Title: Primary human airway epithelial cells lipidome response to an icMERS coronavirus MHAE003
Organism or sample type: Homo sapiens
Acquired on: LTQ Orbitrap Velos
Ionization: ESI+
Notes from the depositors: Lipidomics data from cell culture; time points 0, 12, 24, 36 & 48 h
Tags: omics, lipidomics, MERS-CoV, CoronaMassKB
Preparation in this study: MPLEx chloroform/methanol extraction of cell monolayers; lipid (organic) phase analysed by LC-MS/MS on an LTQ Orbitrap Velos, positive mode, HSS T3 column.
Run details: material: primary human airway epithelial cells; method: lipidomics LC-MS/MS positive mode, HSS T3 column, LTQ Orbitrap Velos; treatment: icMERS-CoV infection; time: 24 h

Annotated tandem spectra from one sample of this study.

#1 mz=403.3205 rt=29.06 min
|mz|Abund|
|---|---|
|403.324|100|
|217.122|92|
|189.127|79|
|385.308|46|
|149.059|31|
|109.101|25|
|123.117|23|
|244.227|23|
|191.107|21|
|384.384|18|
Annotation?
Best ion formula, uncertain: C26H43O3+.
Fragment ions: 109.101: C8H13+; 123.117: C9H15+; 149.059: C9H9O2+; 189.127: C13H17O+; 191.107: C12H15O2+; 217.122: C14H17O2+; 385.308: C26H41O2+; 403.324: precursor

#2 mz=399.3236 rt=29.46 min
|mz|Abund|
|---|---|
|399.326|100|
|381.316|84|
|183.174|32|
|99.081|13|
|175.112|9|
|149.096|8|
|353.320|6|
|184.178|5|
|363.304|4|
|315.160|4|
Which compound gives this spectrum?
Best ion formula, uncertain: C27H43O2+.
Fragment ions: 99.081: C6H11O+; 149.096: C10H13O+; 175.112: C12H15O+; 183.174: C12H23O+; 353.320: C26H41+; 363.304: C27H39+; 381.316: C27H41O+; 399.326: precursor

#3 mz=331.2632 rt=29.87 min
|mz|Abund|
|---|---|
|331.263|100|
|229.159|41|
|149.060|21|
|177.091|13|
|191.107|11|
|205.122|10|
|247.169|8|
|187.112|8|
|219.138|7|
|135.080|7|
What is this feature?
The ion is C22H35O2+.
Fragment ions: 135.080: C9H11O+; 149.060: C9H9O2+; 177.091: C11H13O2+; 187.112: C13H15O+; 191.107: C12H15O2+; 205.122: C13H17O2+; 219.138: C14H19O2+; 229.159: C16H21O+; 247.169: C16H23O2+; 331.263: precursor

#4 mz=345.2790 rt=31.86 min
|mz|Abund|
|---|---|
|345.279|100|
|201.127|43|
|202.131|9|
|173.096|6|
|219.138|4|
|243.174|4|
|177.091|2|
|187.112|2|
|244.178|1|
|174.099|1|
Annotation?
The ion is C23H37O2+.
Fragment ions: 173.096: C12H13O+; 201.127: C14H17O+; 219.138: C14H19O2+; 243.174: C17H23O+; 345.279: precursor

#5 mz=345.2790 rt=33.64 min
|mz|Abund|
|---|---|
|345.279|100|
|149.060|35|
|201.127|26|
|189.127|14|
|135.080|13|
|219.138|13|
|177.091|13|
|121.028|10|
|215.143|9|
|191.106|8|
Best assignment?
The ion is C23H37O2+.
Fragment ions: 121.028: C7H5O2+; 135.080: C9H11O+; 149.060: C9H9O2+; 177.091: C11H13O2+; 189.127: C13H17O+; 191.106: C12H15O2+; 201.127: C14H17O+; 215.143: C15H19O+; 219.138: C14H19O2+; 345.279: precursor

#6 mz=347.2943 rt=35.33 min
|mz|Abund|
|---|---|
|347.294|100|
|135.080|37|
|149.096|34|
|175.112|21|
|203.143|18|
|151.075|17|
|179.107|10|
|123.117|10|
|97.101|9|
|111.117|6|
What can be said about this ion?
The ion is C23H39O2+.
Fragment ions: 97.101: C7H13+; 111.117: C8H15+; 123.117: C9H15+; 135.080: C9H11O+; 149.096: C10H13O+; 151.075: C9H11O2+; 175.112: C12H15O+; 179.107: C11H15O2+; 203.143: C14H19O+; 347.294: precursor

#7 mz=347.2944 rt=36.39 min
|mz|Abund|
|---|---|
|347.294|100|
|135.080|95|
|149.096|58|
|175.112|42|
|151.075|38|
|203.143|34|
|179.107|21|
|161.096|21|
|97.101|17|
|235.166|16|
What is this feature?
The ion is C23H39O2+.
Fragment ions: 97.101: C7H13+; 135.080: C9H11O+; 149.096: C10H13O+; 151.075: C9H11O2+; 161.096: C11H13O+; 175.112: C12H15O+; 179.107: C11H15O2+; 203.143: C14H19O+; 347.294: precursor

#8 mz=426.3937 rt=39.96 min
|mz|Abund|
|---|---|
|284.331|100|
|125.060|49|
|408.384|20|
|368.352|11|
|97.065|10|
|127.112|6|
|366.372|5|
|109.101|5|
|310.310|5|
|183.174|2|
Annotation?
Likely formula C26H51NO3 ([M+H]+, ion C26H52NO3+).
Fragment ions: 97.065: C6H9O+; 109.101: C8H13+; 125.060: C7H9O2+; 127.112: C8H15O+; 284.331: C19H42N+; 310.310: C20H40NO+; 366.372: C24H48NO+; 368.352: C23H46NO2+; 408.384: C26H50NO2+

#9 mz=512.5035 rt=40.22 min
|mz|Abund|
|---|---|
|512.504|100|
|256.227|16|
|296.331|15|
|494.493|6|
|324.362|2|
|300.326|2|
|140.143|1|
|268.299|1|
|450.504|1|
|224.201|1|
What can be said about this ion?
Likely formula C32H65NO3 ([M+H]+, ion C32H66NO3+). Class: Fatty Acyls.
Fragment ions: 140.143: C9H18N+; 256.227: C15H30NO2+; 268.299: C18H38N+; 296.331: C20H42N+; 300.326: C19H42NO+; 324.362: C22H46N+; 450.504: C31H64N+; 494.493: C32H64NO2+; 512.504: precursor

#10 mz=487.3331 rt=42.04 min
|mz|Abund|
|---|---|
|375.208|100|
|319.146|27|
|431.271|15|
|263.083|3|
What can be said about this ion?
Likely formula C30H47O3P ([M+H]+, ion C30H48O3P+). Class: Benzene and substituted derivatives.
Fragment ions: 319.146: C18H24O3P+; 375.208: C22H32O3P+; 431.271: C26H40O3P+
Structure candidates for C30H47O3P [M+H]+, most likely first: CCP(=O)(Oc1ccc(C(C)(C)C)cc1C(C)(C)C)Oc1ccc(C(C)(C)C)cc1C(C)(C)C (in silico) (0.08); bis(2,4-ditert-butyl-6-methylphenyl) hydrogen phosphite, Cc1cc(C(C)(C)C)cc(C(C)(C)C)c1OP(O)Oc1c(C)cc(C(C)(C)C)cc1C(C)(C)C (0.06); bis(2,4-ditert-butylphenyl) ethyl phosphite, CCOP(Oc1ccc(C(C)(C)C)cc1C(C)(C)C)Oc1ccc(C(C)(C)C)cc1C(C)(C)C (0.04); bis(2,6-ditert-butyl-4-methylphenyl) hydrogen phosphite, Cc1cc(C(C)(C)C)c(OP(O)Oc2c(C(C)(C)C)cc(C)cc2C(C)(C)C)c(C(C)(C)C)c1 (0.04); other (0.78)

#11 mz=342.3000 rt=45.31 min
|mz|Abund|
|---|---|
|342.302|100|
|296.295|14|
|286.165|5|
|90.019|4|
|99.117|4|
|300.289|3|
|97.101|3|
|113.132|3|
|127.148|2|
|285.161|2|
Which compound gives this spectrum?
Likely formula C20H39NO3 ([M+H]+, ion C20H40NO3+). Class: Carboxylic acids and derivatives.
Fragment ions: 90.019: C2H4NO3+; 97.101: C7H13+; 99.117: C7H15+; 113.132: C8H17+; 127.148: C9H19+; 296.295: C19H38NO+; 300.289: C18H38NO2+; 342.302: precursor

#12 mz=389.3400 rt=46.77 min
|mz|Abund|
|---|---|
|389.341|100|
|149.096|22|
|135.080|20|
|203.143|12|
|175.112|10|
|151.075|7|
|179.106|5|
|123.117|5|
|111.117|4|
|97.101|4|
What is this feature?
Best ion formula, uncertain: C26H45O2+.
Fragment ions: 97.101: C7H13+; 111.117: C8H15+; 123.117: C9H15+; 135.080: C9H11O+; 149.096: C10H13O+; 151.075: C9H11O2+; 175.112: C12H15O+; 179.106: C11H15O2+; 203.143: C14H19O+; 389.341: precursor

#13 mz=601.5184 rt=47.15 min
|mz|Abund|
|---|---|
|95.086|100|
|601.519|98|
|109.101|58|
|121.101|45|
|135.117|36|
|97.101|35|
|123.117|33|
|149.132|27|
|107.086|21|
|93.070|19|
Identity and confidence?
Likely formula C39H70O5 ([M+H-H2O]+, ion C39H69O4+). Class: Glycerolipids.
Fragment ions: 93.070: C7H9+; 95.086: C7H11+; 97.101: C7H13+; 107.086: C8H11+; 109.101: C8H13+; 121.101: C9H13+; 123.117: C9H15+; 135.117: C10H15+; 149.132: C11H17+; 601.519: precursor

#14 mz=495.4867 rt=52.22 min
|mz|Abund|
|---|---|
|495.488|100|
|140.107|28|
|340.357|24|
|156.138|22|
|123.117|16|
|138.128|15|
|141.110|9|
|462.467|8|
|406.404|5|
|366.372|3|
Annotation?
Likely formula C31H62N2O2 ([M+H]+, ion C31H63N2O2+).
Fragment ions: 123.117: C9H15+; 138.128: C9H16N+; 140.107: C8H14NO+; 156.138: C9H18NO+; 340.357: C22H46NO+; 366.372: C24H48NO+; 406.404: C27H52NO+; 495.488: precursor
Structure candidates for C31H62N2O2 [M+H]+, most likely first: CCCCCCCCCCCCCCCCCCCCCC(=O)NC1CC(C)(C)N(O)C(C)(C)C1 (in silico) (0.22); other (0.78)

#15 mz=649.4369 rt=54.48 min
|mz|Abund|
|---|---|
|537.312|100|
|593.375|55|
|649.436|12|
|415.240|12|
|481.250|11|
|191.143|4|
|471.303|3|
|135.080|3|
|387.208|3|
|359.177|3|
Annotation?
Likely formula C41H61O4P ([M+H]+, ion C41H62O4P+). Class: Benzene and substituted derivatives.
Fragment ions: 415.240: C25H36O3P+; 481.250: C29H38O4P+; 537.312: C33H46O4P+; 593.375: C37H54O4P+; 649.436: precursor

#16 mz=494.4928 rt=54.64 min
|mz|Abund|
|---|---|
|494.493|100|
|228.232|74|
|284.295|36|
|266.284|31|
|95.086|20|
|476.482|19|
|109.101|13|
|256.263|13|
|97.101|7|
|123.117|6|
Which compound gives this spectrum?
The ion is C32H64NO2+.
Fragment ions: 95.086: C7H11+; 97.101: C7H13+; 109.101: C8H13+; 123.117: C9H15+; 228.232: C14H30NO+; 256.263: C16H34NO+; 266.284: C18H36N+; 284.295: C18H38NO+; 476.482: C32H62NO+; 494.493: precursor

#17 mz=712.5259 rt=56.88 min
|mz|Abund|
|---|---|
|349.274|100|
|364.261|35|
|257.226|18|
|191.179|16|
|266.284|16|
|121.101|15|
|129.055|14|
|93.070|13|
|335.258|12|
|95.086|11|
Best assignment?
The ion is C40H75NO7P+. Class: Glycerophospholipids.
Fragment ions: 93.070: C7H9+; 95.086: C7H11+; 121.101: C9H13+; 129.055: C6H9O3+; 191.179: C14H23+; 257.226: C19H29+; 266.284: C18H36N+; 335.258: C21H35O3+; 349.274: C22H37O3+; 364.261: C18H39NO4P+

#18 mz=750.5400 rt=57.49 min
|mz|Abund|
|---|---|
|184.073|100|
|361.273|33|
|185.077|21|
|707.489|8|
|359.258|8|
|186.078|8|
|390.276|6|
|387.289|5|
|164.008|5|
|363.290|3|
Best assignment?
The ion is C43H77NO7P+. Class: Glycerophospholipids.
Fragment ions: 184.073: C5H15NO4P+; 359.258: C23H35O3+; 361.273: C23H37O3+; 387.289: C25H39O3+; 390.276: C20H41NO4P+

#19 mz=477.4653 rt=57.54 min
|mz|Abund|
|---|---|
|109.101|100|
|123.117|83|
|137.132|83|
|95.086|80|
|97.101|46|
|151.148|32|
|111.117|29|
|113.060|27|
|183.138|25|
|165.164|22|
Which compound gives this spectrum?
The ion is C32H61O2+.
Fragment ions: 95.086: C7H11+; 97.101: C7H13+; 109.101: C8H13+; 111.117: C8H15+; 113.060: C6H9O2+; 123.117: C9H15+; 137.132: C10H17+; 151.148: C11H19+; 165.164: C12H21+; 183.138: C11H19O2+

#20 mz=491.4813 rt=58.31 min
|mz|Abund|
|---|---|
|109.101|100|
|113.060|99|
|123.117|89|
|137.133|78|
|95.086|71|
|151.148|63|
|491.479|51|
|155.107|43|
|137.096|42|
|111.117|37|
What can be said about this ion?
Best ion formula, uncertain: C33H63O2+.
Fragment ions: 95.086: C7H11+; 109.101: C8H13+; 111.117: C8H15+; 113.060: C6H9O2+; 123.117: C9H15+; 137.096: C9H13O+; 137.133: C10H17+; 151.148: C11H19+; 155.107: C9H15O2+; 491.479: precursor

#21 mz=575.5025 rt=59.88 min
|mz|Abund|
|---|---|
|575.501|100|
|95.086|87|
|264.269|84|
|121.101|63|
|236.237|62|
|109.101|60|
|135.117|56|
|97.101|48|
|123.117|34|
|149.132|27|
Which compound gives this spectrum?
The ion is C37H67O4+.
Fragment ions: 95.086: C7H11+; 97.101: C7H13+; 109.101: C8H13+; 121.101: C9H13+; 123.117: C9H15+; 135.117: C10H15+; 149.132: C11H17+; 575.501: precursor

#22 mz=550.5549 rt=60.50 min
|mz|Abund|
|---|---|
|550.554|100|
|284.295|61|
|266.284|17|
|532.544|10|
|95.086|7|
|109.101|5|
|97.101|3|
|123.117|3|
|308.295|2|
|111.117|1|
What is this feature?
The ion is C36H72NO2+. Class: Sphingolipids.
Fragment ions: 95.086: C7H11+; 97.101: C7H13+; 109.101: C8H13+; 123.117: C9H15+; 266.284: C18H36N+; 284.295: C18H38NO+; 532.544: C36H70NO+; 550.554: precursor

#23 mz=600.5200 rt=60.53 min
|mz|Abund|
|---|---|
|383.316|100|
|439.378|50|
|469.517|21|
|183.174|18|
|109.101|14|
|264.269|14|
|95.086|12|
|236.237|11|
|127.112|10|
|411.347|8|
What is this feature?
[M+NH4]+ of TG 32:0, C35H66O6 (rule-based lipid annotation). Sum composition; the individual chains are not resolved.
Fragment ions: 95.086: C7H11+; 109.101: C8H13+; 127.112: C8H15O+; 183.174: C12H23O+; 236.237: C16H30N+; 264.269: C18H34N+; 383.316: C23H43O4+; 411.347: C25H47O4+; 439.378: C27H51O4+

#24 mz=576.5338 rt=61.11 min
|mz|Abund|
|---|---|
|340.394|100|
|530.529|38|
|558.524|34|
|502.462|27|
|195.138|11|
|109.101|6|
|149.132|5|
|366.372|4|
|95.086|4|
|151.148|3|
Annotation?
Likely formula C37H69NO3 ([M+H]+, ion C37H70NO3+).
Fragment ions: 109.101: C8H13+; 149.132: C11H17+; 195.138: C12H19O2+; 340.394: C23H50N+; 366.372: C24H48NO+; 502.462: C33H60NO2+; 530.529: C36H68NO+; 558.524: C37H68NO2+

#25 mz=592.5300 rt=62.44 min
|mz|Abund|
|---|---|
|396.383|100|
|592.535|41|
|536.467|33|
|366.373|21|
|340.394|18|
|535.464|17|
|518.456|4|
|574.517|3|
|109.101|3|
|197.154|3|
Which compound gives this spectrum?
Best ion formula, uncertain: C37H70NO4+.
Fragment ions: 340.394: C23H50N+; 366.373: C24H48NO+; 396.383: C25H50NO2+; 518.456: C33H60NO3+; 536.467: C33H62NO4+; 592.535: precursor

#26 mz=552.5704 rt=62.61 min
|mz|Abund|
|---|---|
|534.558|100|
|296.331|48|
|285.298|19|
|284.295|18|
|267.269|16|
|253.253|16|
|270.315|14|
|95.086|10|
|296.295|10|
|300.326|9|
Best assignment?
Likely formula C36H73NO2 ([M+H]+, ion C36H74NO2+).
Fragment ions: 95.086: C7H11+; 253.253: C17H33O+; 267.269: C18H35O+; 270.315: C18H40N+; 284.295: C18H38NO+; 296.295: C19H38NO+; 296.331: C20H42N+; 300.326: C19H42NO+; 534.558: C36H72NO+
Structure candidates for C36H73NO2 [M+H]+, most likely first: N-(1-hydroxyoctadecan-2-yl)octadecanamide, CCCCCCCCCCCCCCCCCC(=O)NC(CO)CCCCCCCCCCCCCCCC (0.08); CCCCCCCCCCCCCCCCCCNC(CO)C(=O)CCCCCCCCCCCCCCC (in silico) (0.06); other (0.86)

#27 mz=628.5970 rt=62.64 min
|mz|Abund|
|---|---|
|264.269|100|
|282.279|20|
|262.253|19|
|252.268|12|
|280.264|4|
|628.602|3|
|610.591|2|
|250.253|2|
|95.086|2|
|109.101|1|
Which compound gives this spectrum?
Likely formula C42H79NO3 ([M+H-H2O]+, ion C42H78NO2+). Class: Sphingolipids.
Fragment ions: 252.268: C17H34N+; 262.253: C18H32N+; 264.269: C18H34N+; 282.279: C18H36NO+; 628.602: precursor

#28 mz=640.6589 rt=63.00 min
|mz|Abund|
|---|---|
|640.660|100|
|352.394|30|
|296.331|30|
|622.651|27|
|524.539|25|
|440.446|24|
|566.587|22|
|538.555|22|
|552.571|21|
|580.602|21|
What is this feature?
Formula only (level 4): C41H85NO3, [M+H]+.
Fragment ions: 296.331: C20H42N+; 352.394: C24H50N+; 440.446: C28H58NO2+; 524.539: C34H70NO2+; 538.555: C35H72NO2+; 552.571: C36H74NO2+; 566.587: C37H76NO2+; 580.602: C38H78NO2+; 622.651: C41H84NO2+; 640.660: precursor

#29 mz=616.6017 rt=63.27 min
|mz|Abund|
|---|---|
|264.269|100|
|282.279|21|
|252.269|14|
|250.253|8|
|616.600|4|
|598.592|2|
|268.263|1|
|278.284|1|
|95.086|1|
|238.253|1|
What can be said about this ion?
The ion is C41H78NO2+. Class: Sphingolipids.
Fragment ions: 250.253: C17H32N+; 252.269: C17H34N+; 264.269: C18H34N+; 282.279: C18H36NO+; 616.600: precursor

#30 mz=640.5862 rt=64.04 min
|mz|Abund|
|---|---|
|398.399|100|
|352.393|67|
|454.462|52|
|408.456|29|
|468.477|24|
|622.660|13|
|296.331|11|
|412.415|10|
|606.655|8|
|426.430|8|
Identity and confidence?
The ion is C39H78NO5+. Class: Glycerolipids.
Fragment ions: 296.331: C20H42N+; 352.393: C24H50N+; 398.399: C25H52NO2+; 408.456: C28H58N+; 412.415: C26H54NO2+; 426.430: C27H56NO2+; 454.462: C29H60NO2+; 468.477: C30H62NO2+

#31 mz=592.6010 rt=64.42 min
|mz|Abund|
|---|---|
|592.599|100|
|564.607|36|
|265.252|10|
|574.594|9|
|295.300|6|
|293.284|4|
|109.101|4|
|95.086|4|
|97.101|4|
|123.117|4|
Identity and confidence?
The ion is C39H78NO2+.
Fragment ions: 95.086: C7H11+; 97.101: C7H13+; 109.101: C8H13+; 123.117: C9H15+; 265.252: C18H33O+; 293.284: C20H37O+; 295.300: C20H39O+; 564.607: C38H78NO+; 574.594: C39H76NO+; 592.599: precursor

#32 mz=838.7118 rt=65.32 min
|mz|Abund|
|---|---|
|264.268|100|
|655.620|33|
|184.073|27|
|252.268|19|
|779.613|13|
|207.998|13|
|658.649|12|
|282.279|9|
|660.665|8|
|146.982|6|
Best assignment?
HexCer 18:1;O2/26:1, C50H95NO8, [M+H]+; hexosylceramide by its class-specific fragments.
Fragment ions: 252.268: C17H34N+; 264.268: C18H34N+; 282.279: C18H36NO+; 655.620: C41H83O5+; 658.649: C44H84NO2+; 660.665: C44H86NO2+

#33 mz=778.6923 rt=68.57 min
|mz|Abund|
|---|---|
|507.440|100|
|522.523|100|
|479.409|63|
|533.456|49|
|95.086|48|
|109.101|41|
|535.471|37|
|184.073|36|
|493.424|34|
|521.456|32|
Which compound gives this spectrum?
The ion is best explained as C48H92NO6+.
Fragment ions: 95.086: C7H11+; 109.101: C8H13+; 184.073: C9H12O4+•; 479.409: C30H55O4+; 493.424: C31H57O4+; 507.440: C32H59O4+; 521.456: C33H61O4+; 522.523: C34H68NO2+; 533.456: C34H61O4+; 535.471: C34H63O4+

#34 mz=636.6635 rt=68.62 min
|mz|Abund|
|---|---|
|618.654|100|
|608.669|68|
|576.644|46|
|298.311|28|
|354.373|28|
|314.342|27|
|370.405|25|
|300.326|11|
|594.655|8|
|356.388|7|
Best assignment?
Likely formula C42H85NO2 ([M+H]+, ion C42H86NO2+).
Fragment ions: 298.311: C19H40NO+; 300.326: C19H42NO+; 314.342: C20H44NO+; 354.373: C23H48NO+; 356.388: C23H50NO+; 370.405: C24H52NO+; 576.644: C40H82N+; 594.655: C40H84NO+; 608.669: C41H86NO+; 618.654: C42H84NO+

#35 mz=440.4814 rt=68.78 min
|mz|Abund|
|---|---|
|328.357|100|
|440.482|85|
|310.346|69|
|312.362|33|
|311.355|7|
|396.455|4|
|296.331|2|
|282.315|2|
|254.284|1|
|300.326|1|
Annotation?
The ion is C29H62NO+.
Fragment ions: 310.346: C21H44N+; 312.362: C21H46N+; 328.357: C21H46NO+; 440.482: precursor

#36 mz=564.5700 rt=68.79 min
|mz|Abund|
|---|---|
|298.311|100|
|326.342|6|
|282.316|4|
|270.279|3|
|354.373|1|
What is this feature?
The ion is C37H74NO2+.
Fragment ions: 298.311: C19H40NO+; 326.342: C21H44NO+

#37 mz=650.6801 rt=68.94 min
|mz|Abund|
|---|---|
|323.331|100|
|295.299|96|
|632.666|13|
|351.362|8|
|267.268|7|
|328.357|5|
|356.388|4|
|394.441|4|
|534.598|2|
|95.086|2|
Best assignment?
Best ion formula, uncertain: C43H88NO2+.
Fragment ions: 267.268: C18H35O+; 295.299: C20H39O+; 323.331: C22H43O+; 328.357: C21H46NO+; 351.362: C24H47O+; 356.388: C23H50NO+

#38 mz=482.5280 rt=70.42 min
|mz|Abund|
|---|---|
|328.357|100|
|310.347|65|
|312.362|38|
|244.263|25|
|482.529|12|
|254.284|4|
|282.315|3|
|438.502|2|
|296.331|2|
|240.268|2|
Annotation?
The ion is C32H68NO+. Class: Organonitrogen compounds.
Fragment ions: 244.263: C15H34NO+; 254.284: C17H36N+; 310.347: C21H44N+; 312.362: C21H46N+; 328.357: C21H46NO+; 482.529: precursor

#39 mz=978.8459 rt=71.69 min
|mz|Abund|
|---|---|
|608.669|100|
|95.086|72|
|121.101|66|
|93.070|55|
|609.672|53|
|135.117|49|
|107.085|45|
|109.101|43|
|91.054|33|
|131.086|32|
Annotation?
Best ion formula, uncertain: C63H112NO6+. Class: Glycerolipids.
Fragment ions: 91.054: C7H7+; 93.070: C7H9+; 95.086: C7H11+; 107.085: C8H11+; 109.101: C8H13+; 121.101: C9H13+; 131.086: C10H11+; 135.117: C10H15+; 608.669: C41H86NO+

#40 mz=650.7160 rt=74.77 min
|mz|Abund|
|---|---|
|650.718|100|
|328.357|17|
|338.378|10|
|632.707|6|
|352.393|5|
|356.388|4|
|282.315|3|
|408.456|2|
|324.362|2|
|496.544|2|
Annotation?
Likely formula C44H91NO ([M+H]+, ion C44H92NO+).
Fragment ions: 282.315: C19H40N+; 324.362: C22H46N+; 328.357: C21H46NO+; 338.378: C23H48N+; 352.393: C24H50N+; 356.388: C23H50NO+; 408.456: C28H58N+; 496.544: C33H70NO+; 632.707: C44H90N+; 650.718: precursor
